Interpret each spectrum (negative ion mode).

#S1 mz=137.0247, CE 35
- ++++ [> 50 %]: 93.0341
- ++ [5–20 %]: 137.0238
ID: The ion is C7H5O3-. It comes off at 8.9 min.
Peak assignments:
  m/z 93.0341 C6H5O- (CO2 lost)
  m/z 137.0238 C7H5O3- (precursor)

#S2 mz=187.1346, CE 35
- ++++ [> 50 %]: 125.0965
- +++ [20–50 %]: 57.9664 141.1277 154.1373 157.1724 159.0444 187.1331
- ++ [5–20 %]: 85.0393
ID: The ion is C10H19O3-. It comes off at 9.6 min.
Peak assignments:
  m/z 125.0965 C8H13O- (C2H6O2 lost)
  m/z 141.1277 C9H17O- (CH2O2 lost)
  m/z 187.1331 C10H19O3- (precursor)

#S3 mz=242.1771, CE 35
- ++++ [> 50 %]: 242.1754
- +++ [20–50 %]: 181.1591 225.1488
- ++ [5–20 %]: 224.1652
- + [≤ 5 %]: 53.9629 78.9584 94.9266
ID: Ion C13H24NO3-, likely [M-H]- of C13H25NO3; structure open. Likely class: Fatty Acyls. It comes off at 9.4 min.
Peak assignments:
  m/z 181.1591 C12H21O- (CH3NO2 lost)
  m/z 224.1652 C13H22NO2- (H2O lost)
  m/z 225.1488 C13H21O3- (NH3 lost)
  m/z 242.1754 C13H24NO3- (precursor)
Candidates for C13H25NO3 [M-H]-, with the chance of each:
  13-amino-13-oxotridecanoic acid, NC(=O)CCCCCCCCCCCC(=O)O (in silico) 17%
  other 83%

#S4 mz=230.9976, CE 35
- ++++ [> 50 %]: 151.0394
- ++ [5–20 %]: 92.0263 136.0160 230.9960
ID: Ion C8H7O6S-, likely [M-H]- of C8H8O6S; structure open. It comes off at 9.1 min.
Peak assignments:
  m/z 92.0263 C6H4O-•
  m/z 136.0160 C7H4O3-•
  m/z 151.0394 C8H7O3- (SO3 lost)
  m/z 230.9960 C8H7O6S- (precursor)
Candidates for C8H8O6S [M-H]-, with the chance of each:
  methyl-4-hydroxybenzoate O-sulfate, COC(=O)c1ccc(OS(=O)(=O)O)cc1 49%
  Vanillin-4-sulfate, COc1cc(C=O)ccc1OS(=O)(=O)O 4%
  COC(=O)c1cccc(OS(=O)(=O)O)c1 (in silico) 3%
  other 44%

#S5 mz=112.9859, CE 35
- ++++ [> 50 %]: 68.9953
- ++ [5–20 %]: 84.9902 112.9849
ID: Ion C2F3O2-, likely [M-H]- of C2HF3O2; structure open. It comes off at 8.9 min.
Peak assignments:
  m/z 68.9953 CF3- (CO2 lost)
  m/z 84.9902 CF3O- (CO lost)
  m/z 112.9849 C2F3O2- (precursor)
Candidates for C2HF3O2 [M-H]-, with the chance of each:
  Trifluoroacetic acid, O=C(O)C(F)(F)F 49%
  2,2-difluoro-2-hydroxyacetyl fluoride, O=C(F)C(O)(F)F 15%
  difluoromethyl carbonofluoridate, O=C(F)OC(F)F 4%
  other 32%

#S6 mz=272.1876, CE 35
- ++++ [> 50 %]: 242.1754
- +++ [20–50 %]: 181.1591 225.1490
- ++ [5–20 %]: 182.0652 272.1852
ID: The ion is C14H26NO4-. It comes off at 9.3 min.
Peak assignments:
  m/z 181.1591 C12H21O- (C2H5NO3 lost)
  m/z 225.1490 C13H21O3- (CH5NO lost)
  m/z 242.1754 C13H24NO3- (CH2O lost)
  m/z 272.1852 C14H26NO4- (precursor)

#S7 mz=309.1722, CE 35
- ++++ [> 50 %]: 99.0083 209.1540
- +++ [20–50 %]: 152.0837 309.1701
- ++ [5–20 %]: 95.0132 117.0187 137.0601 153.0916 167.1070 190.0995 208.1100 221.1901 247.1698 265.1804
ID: The ion is C17H25O5-. It comes off at 9.4 min.
Peak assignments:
  m/z 95.0132 C5H3O2-
  m/z 99.0083 C4H3O3-
  m/z 117.0187 C4H5O4-
  m/z 137.0601 C8H9O2-
  m/z 152.0837 C9H12O2-•
  m/z 153.0916 C9H13O2-
  m/z 167.1070 C10H15O2-
  m/z 190.0995 C12H14O2-•
  m/z 208.1100 C12H16O3-•
  m/z 209.1540 C13H21O2-
  m/z 221.1901 C15H25O- (C2O4 lost)
  m/z 247.1698 C16H23O2- (CH2O3 lost)
  m/z 265.1804 C16H25O3- (CO2 lost)
  m/z 309.1701 C17H25O5- (precursor)

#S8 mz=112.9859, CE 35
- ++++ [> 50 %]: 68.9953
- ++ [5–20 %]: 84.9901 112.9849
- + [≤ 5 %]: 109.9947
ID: Ion C2F3O2-, likely [M-H]- of C2HF3O2; structure open. Likely class: Carboxylic acids and derivatives. It comes off at 8.8 min.
Peak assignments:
  m/z 68.9953 CF3- (CO2 lost)
  m/z 84.9901 CF3O- (CO lost)
  m/z 112.9849 C2F3O2- (precursor)
Candidates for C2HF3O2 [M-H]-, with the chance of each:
  Trifluoroacetic acid, O=C(O)C(F)(F)F 49%
  2,2-difluoro-2-hydroxyacetyl fluoride, O=C(F)C(O)(F)F 14%
  other 37%

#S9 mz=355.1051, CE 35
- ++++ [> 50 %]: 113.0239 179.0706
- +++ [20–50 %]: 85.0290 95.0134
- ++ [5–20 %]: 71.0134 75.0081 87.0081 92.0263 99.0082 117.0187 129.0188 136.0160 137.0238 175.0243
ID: Ion C16H19O9-, likely [M-H]- of C16H20O9; structure open. Likely class: Organooxygen compounds. It comes off at 8.9 min.
Peak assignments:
  m/z 71.0134 C3H3O2-
  m/z 75.0081 C2H3O3-
  m/z 85.0290 C4H5O2-
  m/z 87.0081 C3H3O3-
  m/z 92.0263 C6H4O-•
  m/z 95.0134 C5H3O2-
  m/z 99.0082 C4H3O3-
  m/z 113.0239 C5H5O3-
  m/z 117.0187 C4H5O4-
  m/z 129.0188 C5H5O4-
  m/z 136.0160 C7H4O3-•
  m/z 137.0238 C7H5O3-
  m/z 175.0243 C6H7O6-
  m/z 179.0706 C10H11O3-
Candidates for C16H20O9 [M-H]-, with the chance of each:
  CCCOC(=O)c1ccc(OC2OC(C(=O)O)C(O)C(O)C2O)cc1 (in silico) 15%
  CC(C)OC(=O)c1ccc(OC2OC(C(=O)O)C(O)C(O)C2O)cc1 (in silico) 3%
  other 82%

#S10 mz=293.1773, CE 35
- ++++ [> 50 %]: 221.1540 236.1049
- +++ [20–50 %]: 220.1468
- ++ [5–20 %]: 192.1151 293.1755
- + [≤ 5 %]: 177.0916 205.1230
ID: Unknown. It comes off at 9.6 min.

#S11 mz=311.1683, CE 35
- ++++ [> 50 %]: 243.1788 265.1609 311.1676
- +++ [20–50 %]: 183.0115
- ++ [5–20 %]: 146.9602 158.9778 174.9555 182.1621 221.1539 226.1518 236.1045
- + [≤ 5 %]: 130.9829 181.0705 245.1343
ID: The ion is C17H27O3S-. Likely class: Benzene and substituted derivatives. It comes off at 9.3 min.
Peak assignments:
  m/z 183.0115 C8H7O3S-
  m/z 221.1539 C14H21O2- (C3H6OS lost)
  m/z 265.1609 C16H25OS- (CH2O2 lost)
  m/z 311.1676 C17H27O3S- (precursor)

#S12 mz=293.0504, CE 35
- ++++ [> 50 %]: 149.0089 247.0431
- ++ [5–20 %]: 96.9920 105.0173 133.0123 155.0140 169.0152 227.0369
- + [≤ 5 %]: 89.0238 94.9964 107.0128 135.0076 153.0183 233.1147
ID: No confident match or formula. It comes off at 9.2 min.

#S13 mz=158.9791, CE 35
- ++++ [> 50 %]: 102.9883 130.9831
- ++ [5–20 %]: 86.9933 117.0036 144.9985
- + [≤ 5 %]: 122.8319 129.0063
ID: No annotation. It comes off at 9.6 min.

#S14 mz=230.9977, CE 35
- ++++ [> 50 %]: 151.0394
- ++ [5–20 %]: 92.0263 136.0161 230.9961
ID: Ion C8H7O6S-, likely [M-H]- of C8H8O6S; structure open. It comes off at 9.5 min.
Peak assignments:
  m/z 92.0263 C6H4O-•
  m/z 136.0161 C7H4O3-•
  m/z 151.0394 C8H7O3- (SO3 lost)
  m/z 230.9961 C8H7O6S- (precursor)
Candidates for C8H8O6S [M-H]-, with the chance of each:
  methyl-4-hydroxybenzoate O-sulfate, COC(=O)c1ccc(OS(=O)(=O)O)cc1 49%
  Vanillin-4-sulfate, COc1cc(C=O)ccc1OS(=O)(=O)O 4%
  COC(=O)c1cccc(OS(=O)(=O)O)c1 (in silico) 3%
  other 44%

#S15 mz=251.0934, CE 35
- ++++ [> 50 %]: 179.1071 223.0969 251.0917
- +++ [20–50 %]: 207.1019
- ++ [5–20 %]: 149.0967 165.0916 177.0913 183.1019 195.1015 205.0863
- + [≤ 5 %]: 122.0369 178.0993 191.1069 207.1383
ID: The ion is C13H15O5-. It comes off at 9.2 min.
Peak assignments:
  m/z 149.0967 C10H13O-
  m/z 165.0916 C10H13O2- (C3H2O3 lost)
  m/z 177.0913 C11H13O2- (C2H2O3 lost)
  m/z 179.1071 C11H15O2- (C2O3 lost)
  m/z 195.1015 C11H15O3- (C2O2 lost)
  m/z 205.0863 C12H13O3- (CH2O2 lost)
  m/z 207.1019 C12H15O3- (CO2 lost)
  m/z 223.0969 C12H15O4- (CO lost)
  m/z 251.0917 C13H15O5- (precursor)

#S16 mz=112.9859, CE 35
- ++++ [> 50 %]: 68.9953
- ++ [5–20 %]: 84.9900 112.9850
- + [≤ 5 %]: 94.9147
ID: Ion C2F3O2-, likely [M-H]- of C2HF3O2; structure open. Likely class: Carboxylic acids and derivatives. It comes off at 9.5 min.
Peak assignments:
  m/z 68.9953 CF3- (CO2 lost)
  m/z 84.9900 CF3O- (CO lost)
  m/z 112.9850 C2F3O2- (precursor)
Candidates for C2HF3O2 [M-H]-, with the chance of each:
  Trifluoroacetic acid, O=C(O)C(F)(F)F 49%
  2,2-difluoro-2-hydroxyacetyl fluoride, O=C(F)C(O)(F)F 17%
  fluoro 2,2-difluoroacetate, O=C(OF)C(F)F 3%
  other 31%

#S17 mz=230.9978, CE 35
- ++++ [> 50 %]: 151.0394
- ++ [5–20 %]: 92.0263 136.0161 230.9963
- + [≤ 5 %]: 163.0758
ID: Ion C8H7O6S-, likely [M-H]- of C8H8O6S; structure open. It comes off at 9.6 min.
Peak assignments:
  m/z 92.0263 C6H4O-•
  m/z 136.0161 C7H4O3-•
  m/z 151.0394 C8H7O3- (SO3 lost)
  m/z 230.9963 C8H7O6S- (precursor)
Candidates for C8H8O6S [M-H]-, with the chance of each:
  methyl-4-hydroxybenzoate O-sulfate, COC(=O)c1ccc(OS(=O)(=O)O)cc1 49%
  Vanillin-4-sulfate, COc1cc(C=O)ccc1OS(=O)(=O)O 4%
  COC(=O)c1cccc(OS(=O)(=O)O)c1 (in silico) 3%
  other 44%

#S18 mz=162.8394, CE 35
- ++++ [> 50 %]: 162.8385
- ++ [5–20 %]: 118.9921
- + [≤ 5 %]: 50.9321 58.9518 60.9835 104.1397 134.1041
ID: Not annotated. It comes off at 9.1 min.

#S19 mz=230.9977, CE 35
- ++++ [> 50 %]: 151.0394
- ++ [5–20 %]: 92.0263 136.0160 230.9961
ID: Ion C8H7O6S-, likely [M-H]- of C8H8O6S; structure open. It comes off at 8.9 min.
Peak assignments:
  m/z 92.0263 C6H4O-•
  m/z 136.0160 C7H4O3-•
  m/z 151.0394 C8H7O3- (SO3 lost)
  m/z 230.9961 C8H7O6S- (precursor)
Candidates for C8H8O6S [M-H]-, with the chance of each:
  methyl-4-hydroxybenzoate O-sulfate, COC(=O)c1ccc(OS(=O)(=O)O)cc1 49%
  Vanillin-4-sulfate, COc1cc(C=O)ccc1OS(=O)(=O)O 4%
  COC(=O)c1cccc(OS(=O)(=O)O)c1 (in silico) 3%
  other 44%

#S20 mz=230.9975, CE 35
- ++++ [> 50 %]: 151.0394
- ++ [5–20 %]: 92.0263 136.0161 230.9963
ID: Ion C8H7O6S-, likely [M-H]- of C8H8O6S; structure open. It comes off at 9.4 min.
Peak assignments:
  m/z 92.0263 C6H4O-•
  m/z 136.0161 C7H4O3-•
  m/z 151.0394 C8H7O3- (SO3 lost)
  m/z 230.9963 C8H7O6S- (precursor)
Candidates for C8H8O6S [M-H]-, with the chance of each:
  methyl-4-hydroxybenzoate O-sulfate, COC(=O)c1ccc(OS(=O)(=O)O)cc1 49%
  Vanillin-4-sulfate, COc1cc(C=O)ccc1OS(=O)(=O)O 4%
  COC(=O)c1cccc(OS(=O)(=O)O)c1 (in silico) 3%
  other 44%

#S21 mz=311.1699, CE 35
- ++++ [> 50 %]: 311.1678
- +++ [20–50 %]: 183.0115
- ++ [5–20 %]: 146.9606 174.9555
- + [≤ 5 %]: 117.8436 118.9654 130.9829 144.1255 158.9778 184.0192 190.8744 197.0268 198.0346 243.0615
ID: The ion is C17H27O3S-. Likely class: Benzene and substituted derivatives. It comes off at 9.0 min.
Peak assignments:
  m/z 183.0115 C8H7O3S-
  m/z 184.0192 C8H8O3S-•
  m/z 197.0268 C9H9O3S-
  m/z 311.1678 C17H27O3S- (precursor)

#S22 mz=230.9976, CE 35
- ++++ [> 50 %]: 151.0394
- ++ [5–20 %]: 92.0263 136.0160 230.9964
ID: Ion C8H7O6S-, likely [M-H]- of C8H8O6S; structure open. It comes off at 9.2 min.
Peak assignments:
  m/z 92.0263 C6H4O-•
  m/z 136.0160 C7H4O3-•
  m/z 151.0394 C8H7O3- (SO3 lost)
  m/z 230.9964 C8H7O6S- (precursor)
Candidates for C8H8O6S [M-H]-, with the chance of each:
  methyl-4-hydroxybenzoate O-sulfate, COC(=O)c1ccc(OS(=O)(=O)O)cc1 49%
  Vanillin-4-sulfate, COc1cc(C=O)ccc1OS(=O)(=O)O 4%
  COC(=O)c1cccc(OS(=O)(=O)O)c1 (in silico) 3%
  other 44%

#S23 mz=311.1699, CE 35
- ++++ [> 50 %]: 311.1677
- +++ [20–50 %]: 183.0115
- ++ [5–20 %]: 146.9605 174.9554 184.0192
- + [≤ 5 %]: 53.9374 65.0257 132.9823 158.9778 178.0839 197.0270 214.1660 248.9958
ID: The ion is C17H27O3S-. Likely class: Benzene and substituted derivatives. It comes off at 9.1 min.
Peak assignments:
  m/z 183.0115 C8H7O3S-
  m/z 184.0192 C8H8O3S-•
  m/z 197.0270 C9H9O3S-
  m/z 311.1677 C17H27O3S- (precursor)

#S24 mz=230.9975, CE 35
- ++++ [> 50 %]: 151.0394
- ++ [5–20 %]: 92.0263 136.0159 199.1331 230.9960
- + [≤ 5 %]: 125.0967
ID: Ion C8H7O6S-, likely [M-H]- of C8H8O6S; structure open. It comes off at 9.2 min.
Peak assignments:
  m/z 92.0263 C6H4O-•
  m/z 136.0159 C7H4O3-•
  m/z 151.0394 C8H7O3- (SO3 lost)
  m/z 230.9960 C8H7O6S- (precursor)
Candidates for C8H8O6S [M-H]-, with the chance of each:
  methyl-4-hydroxybenzoate O-sulfate, COC(=O)c1ccc(OS(=O)(=O)O)cc1 49%
  Vanillin-4-sulfate, COc1cc(C=O)ccc1OS(=O)(=O)O 4%
  COC(=O)c1cccc(OS(=O)(=O)O)c1 (in silico) 3%
  other 44%

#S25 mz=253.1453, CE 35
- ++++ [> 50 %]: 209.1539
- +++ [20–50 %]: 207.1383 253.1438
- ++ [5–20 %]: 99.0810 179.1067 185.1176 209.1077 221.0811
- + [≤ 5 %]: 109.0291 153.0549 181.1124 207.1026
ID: The ion is C14H21O4-. It comes off at 9.3 min.
Peak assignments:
  m/z 99.0810 C6H11O-
  m/z 179.1067 C11H15O2- (C3H6O2 lost)
  m/z 185.1176 C10H17O3- (C4H4O lost)
  m/z 207.1026 C12H15O3- (C2H6O lost)
  m/z 207.1383 C13H19O2- (CH2O2 lost)
  m/z 209.1539 C13H21O2- (CO2 lost)
  m/z 253.1438 C14H21O4- (precursor)

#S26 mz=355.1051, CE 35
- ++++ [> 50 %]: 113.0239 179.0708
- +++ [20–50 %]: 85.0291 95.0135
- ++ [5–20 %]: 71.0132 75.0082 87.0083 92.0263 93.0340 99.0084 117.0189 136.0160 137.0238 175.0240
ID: Ion C16H19O9-, likely [M-H]- of C16H20O9; structure open. Likely class: Organooxygen compounds. It comes off at 9.0 min.
Peak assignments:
  m/z 71.0132 C3H3O2-
  m/z 75.0082 C2H3O3-
  m/z 85.0291 C4H5O2-
  m/z 87.0083 C3H3O3-
  m/z 92.0263 C6H4O-•
  m/z 93.0340 C6H5O-
  m/z 95.0135 C5H3O2-
  m/z 99.0084 C4H3O3-
  m/z 113.0239 C5H5O3-
  m/z 117.0189 C4H5O4-
  m/z 136.0160 C7H4O3-•
  m/z 137.0238 C7H5O3-
  m/z 175.0240 C6H7O6-
  m/z 179.0708 C10H11O3-
Candidates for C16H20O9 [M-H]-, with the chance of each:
  CCCOC(=O)c1ccc(OC2OC(C(=O)O)C(O)C(O)C2O)cc1 (in silico) 15%
  CC(C)OC(=O)c1ccc(OC2OC(C(=O)O)C(O)C(O)C2O)cc1 (in silico) 3%
  other 82%

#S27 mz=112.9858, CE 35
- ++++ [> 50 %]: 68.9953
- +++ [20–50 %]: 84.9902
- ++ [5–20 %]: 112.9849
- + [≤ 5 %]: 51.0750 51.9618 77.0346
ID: Ion C2F3O2-, likely [M-H]- of C2HF3O2; structure open. It comes off at 9.2 min.
Peak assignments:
  m/z 68.9953 CF3- (CO2 lost)
  m/z 84.9902 CF3O- (CO lost)
  m/z 112.9849 C2F3O2- (precursor)
Candidates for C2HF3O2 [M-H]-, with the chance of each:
  Trifluoroacetic acid, O=C(O)C(F)(F)F 41%
  2,2-difluoro-2-hydroxyacetyl fluoride, O=C(F)C(O)(F)F 25%
  other 34%

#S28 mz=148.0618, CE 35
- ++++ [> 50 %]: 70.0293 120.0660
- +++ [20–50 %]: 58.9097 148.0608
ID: The ion is C5H10NO4-. It comes off at 9.0 min.
Peak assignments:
  m/z 70.0293 C3H4NO- (C2H6O3 lost)
  m/z 120.0660 C4H10NO3- (CO lost)
  m/z 148.0608 C5H10NO4- (precursor)

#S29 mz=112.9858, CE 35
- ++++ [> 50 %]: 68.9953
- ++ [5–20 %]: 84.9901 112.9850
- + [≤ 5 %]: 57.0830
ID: Ion C2F3O2-, likely [M-H]- of C2HF3O2; structure open. Likely class: Carboxylic acids and derivatives. It comes off at 9.1 min.
Peak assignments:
  m/z 68.9953 CF3- (CO2 lost)
  m/z 84.9901 CF3O- (CO lost)
  m/z 112.9850 C2F3O2- (precursor)
Candidates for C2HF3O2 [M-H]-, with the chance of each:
  Trifluoroacetic acid, O=C(O)C(F)(F)F 49%
  2,2-difluoro-2-hydroxyacetyl fluoride, O=C(F)C(O)(F)F 17%
  fluoro 2,2-difluoroacetate, O=C(OF)C(F)F 3%
  other 31%

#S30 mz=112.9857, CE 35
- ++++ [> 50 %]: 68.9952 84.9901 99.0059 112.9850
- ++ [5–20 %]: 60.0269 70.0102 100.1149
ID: Ion C2F3O2-, likely [M-H]- of C2HF3O2; structure open. Likely class: Carboxylic acids and derivatives. It comes off at 9.3 min.
Peak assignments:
  m/z 68.9952 CF3- (CO2 lost)
  m/z 84.9901 CF3O- (CO lost)
  m/z 112.9850 C2F3O2- (precursor)
Candidates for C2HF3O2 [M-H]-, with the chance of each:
  Trifluoroacetic acid, O=C(O)C(F)(F)F 49%
  2,2-difluoro-2-hydroxyacetyl fluoride, O=C(F)C(O)(F)F 17%
  fluoro 2,2-difluoroacetate, O=C(OF)C(F)F 4%
  other 30%

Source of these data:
Source: Homo sapiens
Instrument: Thermo Fusion Tribrid Orbitrap
Clinical group: non-IBD control
Material: colon biopsy
Treatment: none (non-IBD control)
Run details: chromatography: Reversed phase; ACQUITY UPLC CSH C18 (100 x 1 mm, 1.7 um); sample source: Biopsy; factor: Control
Data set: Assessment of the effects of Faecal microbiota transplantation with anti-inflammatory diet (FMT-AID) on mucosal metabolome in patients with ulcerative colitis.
